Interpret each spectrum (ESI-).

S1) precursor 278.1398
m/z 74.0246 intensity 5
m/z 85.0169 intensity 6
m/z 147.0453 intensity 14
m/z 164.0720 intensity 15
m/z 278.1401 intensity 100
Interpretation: Likely formula C15H21NO4 ([M-H]-, ion C15H20NO4-). Class: Carboxylic acids and derivatives.
Possible structures for C15H21NO4 [M-H]- (probability): CC(C)(C)OCC(=O)NC(Cc1ccccc1)C(=O)O, p=0.15; CC(C)CC(O)C(=O)NC(Cc1ccccc1)C(=O)O, p=0.09; 2-[(2-butoxyacetyl)amino]-3-phenylpropanoic acid, CCCCOCC(=O)NC(Cc1ccccc1)C(=O)O, p=0.04; none of these, p=0.72
Peak assignments: 74.0246 = C2H4NO2-; 147.0453 = C9H7O2-; 164.0720 = C9H10NO2-; 278.1401 = precursor

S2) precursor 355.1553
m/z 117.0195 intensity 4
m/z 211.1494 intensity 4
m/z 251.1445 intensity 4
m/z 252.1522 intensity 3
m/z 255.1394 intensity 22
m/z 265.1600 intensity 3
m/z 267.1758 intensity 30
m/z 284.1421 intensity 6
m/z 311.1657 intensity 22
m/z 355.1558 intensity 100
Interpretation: Ion formula C21H23O5-; adduct and structure open.
Peak assignments: 117.0195 = C4H5O4-; 211.1494 = C16H19-; 251.1445 = C18H19O-; 255.1394 = C17H19O2-; 265.1600 = C19H21O- loss of C2H2O4; 267.1758 = C19H23O- loss of C2O4; 284.1421 = C18H20O3-•; 311.1657 = C20H23O3- loss of CO2; 355.1558 = precursor

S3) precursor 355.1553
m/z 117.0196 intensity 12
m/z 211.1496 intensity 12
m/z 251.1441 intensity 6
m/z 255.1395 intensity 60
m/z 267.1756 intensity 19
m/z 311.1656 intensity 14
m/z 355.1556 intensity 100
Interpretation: Ion formula C21H23O5-; adduct and structure open.
Peak assignments: 117.0196 = C4H5O4-; 211.1496 = C16H19-; 251.1441 = C18H19O-; 255.1395 = C17H19O2-; 267.1756 = C19H23O- loss of C2O4; 311.1656 = C20H23O3- loss of CO2; 355.1556 = precursor

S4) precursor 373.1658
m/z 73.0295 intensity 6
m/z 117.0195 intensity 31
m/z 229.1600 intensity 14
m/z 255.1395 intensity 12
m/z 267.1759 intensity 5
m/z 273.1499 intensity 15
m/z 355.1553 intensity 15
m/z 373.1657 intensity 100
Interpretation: Ion formula C21H25O6-; adduct and structure open.
Peak assignments: 73.0295 = C3H5O2-; 117.0195 = C4H5O4-; 229.1600 = C16H21O-; 255.1395 = C17H19O2-; 267.1759 = C19H23O-; 273.1499 = C17H21O3-; 355.1553 = C21H23O5- loss of H2O; 373.1657 = precursor

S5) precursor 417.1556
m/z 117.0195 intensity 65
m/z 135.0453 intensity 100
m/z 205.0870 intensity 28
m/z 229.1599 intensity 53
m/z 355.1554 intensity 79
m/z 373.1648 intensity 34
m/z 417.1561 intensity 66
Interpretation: Best ion formula, uncertain: C22H25O8-.
Peak assignments: 117.0195 = C4H5O4-; 135.0453 = C8H7O2-; 205.0870 = C12H13O3-; 229.1599 = C16H21O-; 355.1554 = C21H23O5- loss of CH2O3; 373.1648 = C21H25O6- loss of CO2; 417.1561 = precursor
